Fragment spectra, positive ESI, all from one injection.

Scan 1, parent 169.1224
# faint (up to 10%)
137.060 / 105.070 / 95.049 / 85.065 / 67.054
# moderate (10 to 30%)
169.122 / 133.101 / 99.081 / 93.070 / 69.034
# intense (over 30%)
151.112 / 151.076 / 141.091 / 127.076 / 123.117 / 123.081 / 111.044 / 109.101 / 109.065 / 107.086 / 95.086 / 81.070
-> The ion is C10H17O2+. Estimated probability 1.00. RT = 9.6 min.
Peak formulas, by exact mass: 67.054 C5H7+ (C5H10O2 lost); 69.034 C4H5O+ (C6H12O lost); 81.070 C6H9+ (C4H8O2 lost); 85.065 C5H9O+ (C5H8O lost); 93.070 C7H9+ (C3H8O2 lost); 95.049 C6H7O+ (C4H10O lost); 95.086 C7H11+ (C3H6O2 lost); 99.081 C6H11O+ (C4H6O lost); 105.070 C8H9+ (C2H8O2 lost); 107.086 C8H11+ (C2H6O2 lost); 109.065 C7H9O+ (C3H8O lost); 109.101 C8H13+ (C2H4O2 lost); 111.044 C6H7O2+ (C4H10 lost); 123.081 C8H11O+ (C2H6O lost); 123.117 C9H15+ (CH2O2 lost); 127.076 C7H11O2+ (C3H6 lost); 133.101 C10H13+ (2 H2O lost); 141.091 C8H13O2+ (C2H4 lost); 151.112 C10H15O+ (H2O lost); 169.122 precursor

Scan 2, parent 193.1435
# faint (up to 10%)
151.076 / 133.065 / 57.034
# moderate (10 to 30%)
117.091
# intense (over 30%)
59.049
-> Likely formula C9H20O4 ([M+H]+, ion C9H21O4+). Likely class: Organooxygen compounds. Estimated probability 0.97. RT = 9.6 min.
Structure candidates for C9H20O4 [M+H]+, most likely first: 2-[2-(2-hydroxypropoxy)propoxy]propan-1-ol, CC(O)COC(C)COC(C)CO 18%; 3-[3-(3-hydroxypropoxy)propoxy]propan-1-ol, OCCCOCCCOCCCO 7%; not listed 75%
Peak formulas, by exact mass: 57.034 C3H5O+ (C6H16O3 lost); 59.049 C3H7O+ (C6H14O3 lost); 117.091 C6H13O2+ (C3H8O2 lost)

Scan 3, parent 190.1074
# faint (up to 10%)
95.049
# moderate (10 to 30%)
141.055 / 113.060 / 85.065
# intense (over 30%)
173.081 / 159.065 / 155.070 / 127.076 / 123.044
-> The ion is C8H16NO4+. Estimated probability 1.00. RT = 9.6 min.
Peak formulas, by exact mass: 85.065 C5H9O+ (C3H7NO3 lost); 95.049 C6H7O+ (C2H9NO3 lost); 113.060 C6H9O2+ (C2H7NO2 lost); 123.044 C7H7O2+ (CH9NO2 lost); 127.076 C7H11O2+ (CH5NO2 lost); 141.055 C7H9O3+ (CH7NO lost); 155.070 C8H11O3+ (H2O + NH3 lost); 159.065 C7H11O4+ (CH5N lost); 173.081 C8H13O4+ (NH3 lost)

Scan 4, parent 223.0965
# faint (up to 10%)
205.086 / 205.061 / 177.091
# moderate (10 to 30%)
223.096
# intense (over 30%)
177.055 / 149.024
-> Likely formula C12H14O4 ([M+H]+, ion C12H15O4+). Estimated probability 0.98. RT = 9.6 min.
Structure candidates for C12H14O4 [M+H]+, most likely first: Diethyl phthalate, CCOC(=O)c1ccccc1C(=O)OCC 18%; not listed 82%
Peak formulas, by exact mass: 149.024 C8H5O3+ (C4H10O lost); 177.055 C10H9O3+ (C2H6O lost); 177.091 C11H13O2+ (CH2O2 lost); 205.086 C12H13O3+ (H2O lost); 223.096 precursor

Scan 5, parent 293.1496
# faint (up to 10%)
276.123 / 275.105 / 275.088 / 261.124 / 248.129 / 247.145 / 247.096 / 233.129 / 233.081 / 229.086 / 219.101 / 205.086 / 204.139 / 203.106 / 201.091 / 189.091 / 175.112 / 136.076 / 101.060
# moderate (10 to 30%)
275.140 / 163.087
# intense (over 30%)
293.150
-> Ion formula probably C15H21N2O4+. Estimated probability 0.74. RT = 9.7 min.
Structure candidates for C15H20N2O4 [M+H]+, most likely first: Bripiodionen, CC(C)C1OC(=C2C(=O)C(CC(N)=O)N=C2O)C=CC1C 19%; Epiderstatin, CC1CC(C)C(O)=NC1=CC(=O)CC1CC(=O)N=C(O)C1 12%; not listed 69%
Peak formulas, by exact mass: 101.060 C5H9O2+ (C10H12N2O2 lost); 136.076 C8H10NO+ (C7H11NO3 lost); 163.087 C9H11N2O+ (C6H10O3 lost); 175.112 C12H15O+ (C3H6N2O3 lost); 189.091 C12H13O2+ (C3H8N2O2 lost); 201.091 C13H13O2+ (C2H8N2O2 lost); 203.106 C13H15O2+ (C2H6N2O2 lost); 204.139 C13H18NO+ (C2H3NO3 lost); 205.086 C12H13O3+ (C3H8N2O lost); 219.101 C13H15O3+ (C2H6N2O lost); 229.086 C14H13O3+ (CH8N2O lost); 233.081 C13H13O4+ (C2H8N2 lost); 233.129 C13H17N2O2+ (C2H4O2 lost); 247.096 C14H15O4+ (CH6N2 lost); 247.145 C14H19N2O2+ (CH2O2 lost); 248.129 C14H18NO3+ (CH3NO lost); 261.124 C14H17N2O3+ (CH4O lost); 275.140 C15H19N2O3+ (H2O lost); 276.123 C15H18NO4+ (NH3 lost); 293.150 precursor

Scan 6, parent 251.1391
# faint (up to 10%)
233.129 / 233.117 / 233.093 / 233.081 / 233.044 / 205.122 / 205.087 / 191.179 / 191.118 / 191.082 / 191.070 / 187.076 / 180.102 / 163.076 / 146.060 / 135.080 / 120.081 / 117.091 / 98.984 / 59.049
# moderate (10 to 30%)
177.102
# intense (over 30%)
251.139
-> Ion formula probably C13H19N2O3+. Estimated probability 0.84. RT = 9.7 min.
Peak formulas, by exact mass: 59.049 C3H7O+ (C10H12N2O2 lost); 117.091 C6H13O2+ (C7H6N2O lost); 120.081 C8H10N+ (C5H9NO3 lost); 135.080 C9H11O+ (C4H8N2O2 lost); 146.060 C9H8NO+ (C4H11NO2 lost); 163.076 C10H11O2+ (C3H8N2O lost); 177.102 C10H13N2O+ (C3H6O2 lost); 180.102 C10H14NO2+ (C3H5NO lost); 187.076 C12H11O2+ (CH8N2O lost); 191.070 C11H11O3+ (C2H8N2 lost); 191.082 C10H11N2O2+ (C3H8O lost); 191.118 C11H15N2O+ (C2H4O2 lost); 205.087 C12H13O3+ (CH6N2 lost); 233.129 C13H17N2O2+ (H2O lost); 251.139 precursor

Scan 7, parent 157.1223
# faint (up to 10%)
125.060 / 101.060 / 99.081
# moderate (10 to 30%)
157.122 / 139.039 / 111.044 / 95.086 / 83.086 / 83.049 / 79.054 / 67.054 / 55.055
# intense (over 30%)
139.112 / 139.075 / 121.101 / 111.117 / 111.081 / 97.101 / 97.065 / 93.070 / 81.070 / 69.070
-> Likely formula C9H16O2 ([M+H]+, ion C9H17O2+). Likely class: Lactones. Estimated probability 0.94. RT = 9.7 min.
Structure candidates for C9H16O2 [M+H]+, most likely first: Hept-trans-2-en-1-yl acetate, CCCCC=CCOC(C)=O 3%; hex-2-en-1-yl propanoate, CCCC=CCOC(=O)CC 3%; Delta-nonalactone, CCCCC1CCCC(=O)O1 3%; Allyl hexanoate, C=CCOC(=O)CCCCC 3%; not listed 88%
Peak formulas, by exact mass: 55.055 C4H7+ (C5H10O2 lost); 67.054 C5H7+ (C4H10O2 lost); 69.070 C5H9+ (C4H8O2 lost); 79.054 C6H7+ (C3H10O2 lost); 81.070 C6H9+ (C3H8O2 lost); 83.049 C5H7O+ (C4H10O lost); 83.086 C6H11+ (C3H6O2 lost); 93.070 C7H9+ (C2H8O2 lost); 95.086 C7H11+ (C2H6O2 lost); 97.065 C6H9O+ (C3H8O lost); 97.101 C7H13+ (C2H4O2 lost); 99.081 C6H11O+ (C3H6O lost); 101.060 C5H9O2+ (C4H8 lost); 111.081 C7H11O+ (C2H6O lost); 111.117 C8H15+ (CH2O2 lost); 121.101 C9H13+ (2 H2O lost); 139.112 C9H15O+ (H2O lost); 157.122 precursor

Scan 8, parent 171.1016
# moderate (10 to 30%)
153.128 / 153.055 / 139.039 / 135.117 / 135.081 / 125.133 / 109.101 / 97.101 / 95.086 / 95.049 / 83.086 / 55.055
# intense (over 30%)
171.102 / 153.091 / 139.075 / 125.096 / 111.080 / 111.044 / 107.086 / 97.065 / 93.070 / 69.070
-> Likely formula C9H14O3 ([M+H]+, ion C9H15O3+). Estimated probability 0.86. RT = 9.7 min.
Peak formulas, by exact mass: 55.055 C4H7+ (C5H8O3 lost); 69.070 C5H9+ (C4H6O3 lost); 83.086 C6H11+ (C3H4O3 lost); 93.070 C7H9+ (C2H6O3 lost); 95.049 C6H7O+ (C3H8O2 lost); 95.086 C7H11+ (C2H4O3 lost); 97.065 C6H9O+ (C3H6O2 lost); 97.101 C7H13+ (C2H2O3 lost); 107.086 C8H11+ (CH2O2 + H2O lost); 109.101 C8H13+ (CH2O3 lost); 111.044 C6H7O2+ (C3H8O lost); 111.080 C7H11O+ (C2H4O2 lost); 125.096 C8H13O+ (CH2O2 lost); 135.081 C9H11O+ (2 H2O lost); 139.075 C8H11O2+ (CH4O lost); 153.091 C9H13O2+ (H2O lost); 171.102 precursor

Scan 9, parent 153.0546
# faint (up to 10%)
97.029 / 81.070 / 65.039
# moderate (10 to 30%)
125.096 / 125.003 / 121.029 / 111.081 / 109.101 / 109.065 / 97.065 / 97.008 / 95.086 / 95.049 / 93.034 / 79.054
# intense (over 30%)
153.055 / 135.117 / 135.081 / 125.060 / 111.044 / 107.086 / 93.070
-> The ion is C8H9O3+. Estimated probability 1.00. RT = 9.8 min.
Peak formulas, by exact mass: 65.039 C5H5+ (C3H4O3 lost); 79.054 C6H7+ (C2H2O3 lost); 81.070 C6H9+ (C2O3 lost); 93.034 C6H5O+ (C2H4O2 lost); 95.049 C6H7O+ (C2H2O2 lost); 97.029 C5H5O2+ (C3H4O lost); 97.065 C6H9O+ (C2O2 lost); 109.065 C7H9O+ (CO2 lost); 111.044 C6H7O2+ (C2H2O lost); 121.029 C7H5O2+ (CH4O lost); 125.060 C7H9O2+ (CO lost); 153.055 precursor

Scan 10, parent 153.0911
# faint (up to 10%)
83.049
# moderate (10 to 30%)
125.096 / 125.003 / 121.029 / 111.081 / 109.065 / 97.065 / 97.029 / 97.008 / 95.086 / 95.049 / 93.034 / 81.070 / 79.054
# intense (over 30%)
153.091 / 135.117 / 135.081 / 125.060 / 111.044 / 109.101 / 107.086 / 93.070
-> The ion is C9H13O2+. Estimated probability 1.00. RT = 9.8 min.
Peak formulas, by exact mass: 79.054 C6H7+ (C3H6O2 lost); 81.070 C6H9+ (C3H4O2 lost); 83.049 C5H7O+ (C4H6O lost); 93.034 C6H5O+ (C3H8O lost); 93.070 C7H9+ (C2H4O2 lost); 95.049 C6H7O+ (C3H6O lost); 95.086 C7H11+ (C2H2O2 lost); 97.029 C5H5O2+ (C4H8 lost); 97.065 C6H9O+ (C3H4O lost); 107.086 C8H11+ (CH2O2 lost); 109.065 C7H9O+ (C2H4O lost); 109.101 C8H13+ (CO2 lost); 111.044 C6H7O2+ (C3H6 lost); 111.081 C7H11O+ (C2H2O lost); 125.060 C7H9O2+ (C2H4 lost); 125.096 C8H13O+ (CO lost); 135.081 C9H11O+ (H2O lost); 153.091 precursor

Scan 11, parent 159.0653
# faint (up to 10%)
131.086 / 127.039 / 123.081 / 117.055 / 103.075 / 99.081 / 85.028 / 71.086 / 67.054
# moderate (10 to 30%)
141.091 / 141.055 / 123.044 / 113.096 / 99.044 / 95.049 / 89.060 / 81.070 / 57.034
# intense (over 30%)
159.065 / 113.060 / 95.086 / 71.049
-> Likely formula C7H10O4 ([M+H]+, ion C7H11O4+). Estimated probability 0.88. RT = 9.8 min.
Peak formulas, by exact mass: 57.034 C3H5O+ (C4H6O3 lost); 67.054 C5H7+ (C2H4O4 lost); 71.049 C4H7O+ (C3H4O3 lost); 71.086 C5H11+ (C2O4 lost); 81.070 C6H9+ (CH2O4 lost); 85.028 C4H5O2+ (C3H6O2 lost); 89.060 C4H9O2+ (C3H2O2 lost); 95.049 C6H7O+ (CH2O2 + H2O lost); 99.044 C5H7O2+ (C2H4O2 lost); 103.075 C5H11O2+ (C2O2 lost); 113.060 C6H9O2+ (CH2O2 lost); 117.055 C5H9O3+ (C2H2O lost); 123.044 C7H7O2+ (2 H2O lost); 127.039 C6H7O3+ (CH4O lost); 141.055 C7H9O3+ (H2O lost); 159.065 precursor

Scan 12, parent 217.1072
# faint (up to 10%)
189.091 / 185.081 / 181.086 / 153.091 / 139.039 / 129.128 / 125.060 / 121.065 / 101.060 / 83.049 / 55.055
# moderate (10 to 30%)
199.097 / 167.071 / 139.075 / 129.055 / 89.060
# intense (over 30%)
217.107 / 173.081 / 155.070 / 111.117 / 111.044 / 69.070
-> Likely formula C10H16O5 ([M+H]+, ion C10H17O5+). Estimated probability 0.78. RT = 9.8 min.
Structure candidates, most likely first: Lactone G (AA-DEG), O=C1CCCCC(=O)OCCOCCO1 as [M+H]+ 46%; bis(2-hydroxyethyl) hexanedioate, O=C(CCCCC(=O)OCCO)OCCO as [M+H-H2O]+ 8%; not listed 46%
Peak formulas, by exact mass: 55.055 C4H7+ (C6H10O5 lost); 69.070 C5H9+ (C5H8O5 lost); 83.049 C5H7O+ (C5H10O4 lost); 89.060 C4H9O2+ (C6H8O3 lost); 101.060 C5H9O2+ (C5H8O3 lost); 111.044 C6H7O2+ (C4H10O3 lost); 111.117 C8H15+ (C2H2O5 lost); 121.065 C8H9O+ (C2H8O4 lost); 125.060 C7H9O2+ (C3H8O3 lost); 129.055 C6H9O3+ (C4H8O2 lost); 129.128 C8H17O+ (C2O4 lost); 139.039 C7H7O3+ (C3H10O2 lost); 139.075 C8H11O2+ (C2H6O3 lost); 153.091 C9H13O2+ (CH2O2 + H2O lost); 155.070 C8H11O3+ (C2H6O2 lost); 167.071 C9H11O3+ (CH6O2 lost); 173.081 C8H13O4+ (C2H4O lost); 181.086 C10H13O3+ (2 H2O lost); 185.081 C9H13O4+ (CH4O lost); 199.097 C10H15O4+ (H2O lost); 217.107 precursor

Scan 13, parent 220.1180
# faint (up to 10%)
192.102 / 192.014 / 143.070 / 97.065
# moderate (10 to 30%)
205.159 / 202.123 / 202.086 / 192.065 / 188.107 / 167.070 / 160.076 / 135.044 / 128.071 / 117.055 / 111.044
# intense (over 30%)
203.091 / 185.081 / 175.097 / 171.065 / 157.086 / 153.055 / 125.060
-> The ion is C9H18NO5+. Estimated probability 1.00. RT = 9.8 min.
Peak formulas, by exact mass: 97.065 C6H9O+ (C3H9NO4 lost); 111.044 C6H7O2+ (C3H11NO3 lost); 117.055 C5H9O3+ (C4H9NO2 lost); 125.060 C7H9O2+ (C2H9NO3 lost); 135.044 C8H7O2+ (CH11NO3 lost); 143.070 C7H11O3+ (C2H7NO2 lost); 153.055 C8H9O3+ (CH9NO2 lost); 157.086 C8H13O3+ (CH5NO2 lost); 167.070 C9H11O3+ (2 H2O + NH3 lost); 171.065 C8H11O4+ (CH7NO lost); 175.097 C8H15O4+ (CH3NO lost); 185.081 C9H13O4+ (H2O + NH3 lost); 203.091 C9H15O5+ (NH3 lost)

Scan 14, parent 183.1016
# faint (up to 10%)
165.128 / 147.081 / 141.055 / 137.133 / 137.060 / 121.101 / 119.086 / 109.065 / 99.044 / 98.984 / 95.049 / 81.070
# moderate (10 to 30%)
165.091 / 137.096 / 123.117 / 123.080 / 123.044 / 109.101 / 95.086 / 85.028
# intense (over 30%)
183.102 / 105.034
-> The ion is C10H15O3+. Estimated probability 1.00. RT = 9.9 min.
Peak formulas, by exact mass: 81.070 C6H9+ (C4H6O3 lost); 85.028 C4H5O2+ (C6H10O lost); 95.049 C6H7O+ (C4H8O2 lost); 95.086 C7H11+ (C3H4O3 lost); 99.044 C5H7O2+ (C5H8O lost); 105.034 C7H5O+ (C3H10O2 lost); 109.065 C7H9O+ (C3H6O2 lost); 109.101 C8H13+ (C2H2O3 lost); 119.086 C9H11+ (CH2O2 + H2O lost); 121.101 C9H13+ (CH2O3 lost); 123.044 C7H7O2+ (C3H8O lost); 123.080 C8H11O+ (C2H4O2 lost); 137.060 C8H9O2+ (C2H6O lost); 137.096 C9H13O+ (CH2O2 lost); 141.055 C7H9O3+ (C3H6 lost); 147.081 C10H11O+ (2 H2O lost); 165.091 C10H13O2+ (H2O lost); 183.102 precursor

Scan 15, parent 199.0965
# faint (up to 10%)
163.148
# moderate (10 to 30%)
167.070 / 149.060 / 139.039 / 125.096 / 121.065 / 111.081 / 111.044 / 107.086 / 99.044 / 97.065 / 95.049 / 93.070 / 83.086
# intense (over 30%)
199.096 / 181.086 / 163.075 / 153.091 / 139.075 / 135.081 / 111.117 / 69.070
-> Likely formula C10H14O4 ([M+H]+, ion C10H15O4+). Estimated probability 0.76. RT = 9.9 min.
Peak formulas, by exact mass: 69.070 C5H9+ (C5H6O4 lost); 83.086 C6H11+ (C4H4O4 lost); 93.070 C7H9+ (C3H6O4 lost); 95.049 C6H7O+ (C4H8O3 lost); 97.065 C6H9O+ (C4H6O3 lost); 99.044 C5H7O2+ (C5H8O2 lost); 107.086 C8H11+ (C2H4O4 lost); 111.044 C6H7O2+ (C4H8O2 lost); 111.081 C7H11O+ (C3H4O3 lost); 111.117 C8H15+ (C2O4 lost); 121.065 C8H9O+ (C2H6O3 lost); 125.096 C8H13O+ (C2H2O3 lost); 135.081 C9H11O+ (CH2O2 + H2O lost); 139.039 C7H7O3+ (C3H8O lost); 139.075 C8H11O2+ (C2H4O2 lost); 149.060 C9H9O2+ (CH6O2 lost); 153.091 C9H13O2+ (CH2O2 lost); 163.075 C10H11O2+ (2 H2O lost); 167.070 C9H11O3+ (CH4O lost); 181.086 C10H13O3+ (H2O lost); 199.096 precursor

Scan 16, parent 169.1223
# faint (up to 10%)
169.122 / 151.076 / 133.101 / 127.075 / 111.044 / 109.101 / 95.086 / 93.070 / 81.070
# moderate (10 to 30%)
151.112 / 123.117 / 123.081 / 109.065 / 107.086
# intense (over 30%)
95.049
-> The ion is C10H17O2+. Estimated probability 1.00. RT = 10.0 min.
Peak formulas, by exact mass: 81.070 C6H9+ (C4H8O2 lost); 93.070 C7H9+ (C3H8O2 lost); 95.049 C6H7O+ (C4H10O lost); 95.086 C7H11+ (C3H6O2 lost); 107.086 C8H11+ (C2H6O2 lost); 109.065 C7H9O+ (C3H8O lost); 109.101 C8H13+ (C2H4O2 lost); 111.044 C6H7O2+ (C4H10 lost); 123.081 C8H11O+ (C2H6O lost); 123.117 C9H15+ (CH2O2 lost); 127.075 C7H11O2+ (C3H6 lost); 133.101 C10H13+ (2 H2O lost); 151.112 C10H15O+ (H2O lost); 169.122 precursor

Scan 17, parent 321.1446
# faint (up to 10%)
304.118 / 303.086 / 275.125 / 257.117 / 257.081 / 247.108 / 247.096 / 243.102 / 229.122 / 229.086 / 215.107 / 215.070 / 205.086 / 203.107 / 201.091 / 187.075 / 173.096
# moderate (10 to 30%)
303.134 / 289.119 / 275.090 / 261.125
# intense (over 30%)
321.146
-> The ion is C16H21N2O5+. Estimated probability 0.99. RT = 10.0 min.
Peak formulas, by exact mass: 173.096 C12H13O+ (C4H8N2O4 lost); 187.075 C12H11O2+ (C4H10N2O3 lost); 201.091 C13H13O2+ (C3H8N2O3 lost); 203.107 C13H15O2+ (C3H6N2O3 lost); 205.086 C12H13O3+ (C4H8N2O2 lost); 215.070 C13H11O3+ (C3H10N2O2 lost); 215.107 C14H15O2+ (C2H6N2O3 lost); 229.086 C14H13O3+ (C2H8N2O2 lost); 229.122 C15H17O2+ (CH4N2O3 lost); 243.102 C15H15O3+ (CH6N2O2 lost); 247.096 C14H15O4+ (C2H6N2O lost); 247.108 C13H15N2O3+ (C3H6O2 lost); 257.081 C15H13O4+ (CH8N2O lost); 289.119 C15H17N2O4+ (CH4O lost); 303.134 C16H19N2O4+ (H2O lost); 304.118 C16H18NO5+ (NH3 lost); 321.146 precursor

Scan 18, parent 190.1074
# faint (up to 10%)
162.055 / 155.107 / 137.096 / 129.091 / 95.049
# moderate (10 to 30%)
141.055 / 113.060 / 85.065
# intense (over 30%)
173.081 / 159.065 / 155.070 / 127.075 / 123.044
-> The ion is C8H16NO4+. Estimated probability 1.00. RT = 10.0 min.
Peak formulas, by exact mass: 85.065 C5H9O+ (C3H7NO3 lost); 95.049 C6H7O+ (C2H9NO3 lost); 113.060 C6H9O2+ (C2H7NO2 lost); 123.044 C7H7O2+ (CH9NO2 lost); 127.075 C7H11O2+ (CH5NO2 lost); 129.091 C7H13O2+ (CH3NO2 lost); 141.055 C7H9O3+ (CH7NO lost); 155.070 C8H11O3+ (H2O + NH3 lost); 159.065 C7H11O4+ (CH5N lost); 173.081 C8H13O4+ (NH3 lost)

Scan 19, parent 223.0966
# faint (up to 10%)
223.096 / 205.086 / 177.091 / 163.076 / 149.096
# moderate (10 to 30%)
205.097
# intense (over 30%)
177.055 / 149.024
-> The ion is C12H15O4+. Estimated probability 1.00. RT = 10.0 min.
Peak formulas, by exact mass: 149.024 C8H5O3+ (C4H10O lost); 149.096 C10H13O+ (C2H2O3 lost); 163.076 C10H11O2+ (C2H4O2 lost); 177.055 C10H9O3+ (C2H6O lost); 177.091 C11H13O2+ (CH2O2 lost); 205.086 C12H13O3+ (H2O lost); 223.096 precursor

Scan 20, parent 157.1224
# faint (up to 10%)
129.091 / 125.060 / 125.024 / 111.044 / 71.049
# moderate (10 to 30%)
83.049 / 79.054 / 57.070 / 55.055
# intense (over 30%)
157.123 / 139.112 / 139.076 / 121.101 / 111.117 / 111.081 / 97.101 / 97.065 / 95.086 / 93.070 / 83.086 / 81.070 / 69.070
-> Likely formula C9H16O2 ([M+H]+, ion C9H17O2+). Likely class: Lactones. Estimated probability 0.94. RT = 10.0 min.
Structure candidates for C9H16O2 [M+H]+, most likely first: Hept-trans-2-en-1-yl acetate, CCCCC=CCOC(C)=O 3%; hex-2-en-1-yl propanoate, CCCC=CCOC(=O)CC 3%; Delta-nonalactone, CCCCC1CCCC(=O)O1 3%; Allyl hexanoate, C=CCOC(=O)CCCCC 3%; not listed 88%
Peak formulas, by exact mass: 55.055 C4H7+ (C5H10O2 lost); 57.070 C4H9+ (C5H8O2 lost); 69.070 C5H9+ (C4H8O2 lost); 71.049 C4H7O+ (C5H10O lost); 79.054 C6H7+ (C3H10O2 lost); 81.070 C6H9+ (C3H8O2 lost); 83.049 C5H7O+ (C4H10O lost); 83.086 C6H11+ (C3H6O2 lost); 93.070 C7H9+ (C2H8O2 lost); 95.086 C7H11+ (C2H6O2 lost); 97.065 C6H9O+ (C3H8O lost); 97.101 C7H13+ (C2H4O2 lost); 111.081 C7H11O+ (C2H6O lost); 111.117 C8H15+ (CH2O2 lost); 121.101 C9H13+ (2 H2O lost); 129.091 C7H13O2+ (C2H4 lost); 139.112 C9H15O+ (H2O lost); 157.123 precursor

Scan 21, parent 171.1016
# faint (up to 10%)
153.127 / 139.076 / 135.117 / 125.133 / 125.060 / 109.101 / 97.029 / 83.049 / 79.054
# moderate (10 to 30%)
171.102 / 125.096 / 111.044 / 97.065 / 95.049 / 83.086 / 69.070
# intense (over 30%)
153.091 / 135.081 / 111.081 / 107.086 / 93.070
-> Likely formula C9H14O3 ([M+H]+, ion C9H15O3+). Estimated probability 0.96. RT = 10.1 min.
Structure candidates for C9H14O3 [M+H]+, most likely first: 5-(4-oxopentyl)oxolan-2-one, CC(=O)CCCC1CCC(=O)O1 29%; 6-(3-oxobutyl)oxan-2-one, CC(=O)CCC1CCCC(=O)O1 8%; not listed 63%
Peak formulas, by exact mass: 69.070 C5H9+ (C4H6O3 lost); 79.054 C6H7+ (C3H8O3 lost); 83.049 C5H7O+ (C4H8O2 lost); 83.086 C6H11+ (C3H4O3 lost); 93.070 C7H9+ (C2H6O3 lost); 95.049 C6H7O+ (C3H8O2 lost); 97.029 C5H5O2+ (C4H10O lost); 97.065 C6H9O+ (C3H6O2 lost); 107.086 C8H11+ (CH2O2 + H2O lost); 109.101 C8H13+ (CH2O3 lost); 111.044 C6H7O2+ (C3H8O lost); 111.081 C7H11O+ (C2H4O2 lost); 125.060 C7H9O2+ (C2H6O lost); 125.096 C8H13O+ (CH2O2 lost); 135.081 C9H11O+ (2 H2O lost); 139.076 C8H11O2+ (CH4O lost); 153.091 C9H13O2+ (H2O lost); 171.102 precursor

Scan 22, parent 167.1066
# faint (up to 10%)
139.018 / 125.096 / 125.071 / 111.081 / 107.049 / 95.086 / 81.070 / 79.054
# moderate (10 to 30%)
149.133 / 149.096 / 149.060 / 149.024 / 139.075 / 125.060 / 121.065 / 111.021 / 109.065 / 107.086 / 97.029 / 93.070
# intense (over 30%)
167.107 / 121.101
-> The ion is C10H15O2+. Estimated probability 1.00. RT = 10.1 min.
Peak formulas, by exact mass: 79.054 C6H7+ (C4H8O2 lost); 81.070 C6H9+ (C4H6O2 lost); 93.070 C7H9+ (C3H6O2 lost); 95.086 C7H11+ (C3H4O2 lost); 97.029 C5H5O2+ (C5H10 lost); 107.049 C7H7O+ (C3H8O lost); 107.086 C8H11+ (C2H4O2 lost); 109.065 C7H9O+ (C3H6O lost); 111.081 C7H11O+ (C3H4O lost); 121.065 C8H9O+ (C2H6O lost); 121.101 C9H13+ (CH2O2 lost); 125.060 C7H9O2+ (C3H6 lost); 125.096 C8H13O+ (C2H2O lost); 139.075 C8H11O2+ (C2H4 lost); 149.096 C10H13O+ (H2O lost); 167.107 precursor

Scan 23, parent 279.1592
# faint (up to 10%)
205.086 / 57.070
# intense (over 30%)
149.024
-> Likely formula C16H22O4 ([M+H]+, ion C16H23O4+). Estimated probability 0.96. RT = 10.1 min.
Structure candidates for C16H22O4 [M+H]+, most likely first: Dibutyl phthalate, CCCCOC(=O)c1ccccc1C(=O)OCCCC 32%; Octyl hydrogen phthalate, CCCCCCCCOC(=O)c1ccccc1C(=O)O 8%; Diisobutyl phthalate, CC(C)COC(=O)c1ccccc1C(=O)OCC(C)C 7%; Butyl isobutyl phthalate, CCCCOC(=O)c1ccccc1C(=O)OCC(C)C 5%; not listed 48%
Peak formulas, by exact mass: 57.070 C4H9+; 149.024 C8H5O3+ (C8H18O lost); 205.086 C12H13O3+ (C4H10O lost)

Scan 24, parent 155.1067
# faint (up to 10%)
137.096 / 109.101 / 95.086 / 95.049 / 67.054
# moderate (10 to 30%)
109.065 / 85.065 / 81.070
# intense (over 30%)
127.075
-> The ion is C9H15O2+. Estimated probability 1.00. RT = 10.1 min.
Peak formulas, by exact mass: 67.054 C5H7+ (C4H8O2 lost); 81.070 C6H9+ (C3H6O2 lost); 85.065 C5H9O+ (C4H6O lost); 95.049 C6H7O+ (C3H8O lost); 95.086 C7H11+ (C2H4O2 lost); 109.065 C7H9O+ (C2H6O lost); 109.101 C8H13+ (CH2O2 lost); 127.075 C7H11O2+ (C2H4 lost); 137.096 C9H13O+ (H2O lost)

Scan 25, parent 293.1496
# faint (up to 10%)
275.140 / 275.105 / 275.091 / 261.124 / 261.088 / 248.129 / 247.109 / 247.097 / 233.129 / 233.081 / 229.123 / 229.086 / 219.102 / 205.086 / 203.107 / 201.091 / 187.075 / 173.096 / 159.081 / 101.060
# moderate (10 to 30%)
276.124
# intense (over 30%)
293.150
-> The ion is C15H21N2O4+. Estimated probability 0.98. RT = 10.1 min.
Peak formulas, by exact mass: 101.060 C5H9O2+ (C10H12N2O2 lost); 159.081 C11H11O+ (C4H10N2O3 lost); 173.096 C12H13O+ (C3H8N2O3 lost); 187.075 C12H11O2+ (C3H10N2O2 lost); 201.091 C13H13O2+ (C2H8N2O2 lost); 203.107 C13H15O2+ (C2H6N2O2 lost); 205.086 C12H13O3+ (C3H8N2O lost); 219.102 C13H15O3+ (C2H6N2O lost); 229.086 C14H13O3+ (CH8N2O lost); 233.081 C13H13O4+ (C2H8N2 lost); 233.129 C13H17N2O2+ (C2H4O2 lost); 247.097 C14H15O4+ (CH6N2 lost); 247.109 C13H15N2O3+ (C2H6O lost); 248.129 C14H18NO3+ (CH3NO lost); 261.124 C14H17N2O3+ (CH4O lost); 275.140 C15H19N2O3+ (H2O lost); 276.124 C15H18NO4+ (NH3 lost); 293.150 precursor

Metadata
Listed for the study as a whole: Synechococcus, environmental samples
Acquired on: Q Exactive HF
Study design: Interlaboratory comparison of LC-MS/MS analysis of marine dissolved organic matter (DOM) and an algae extract. Samples include an algae extract, a marine DOM sample, and mixtures of the two at different ratios, with QC mix and water blanks.
Preparation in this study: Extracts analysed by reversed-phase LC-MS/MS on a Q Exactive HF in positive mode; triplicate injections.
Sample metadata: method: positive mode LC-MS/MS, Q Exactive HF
Dataset: DOM Interlab-LCMS 2021 - Lab24
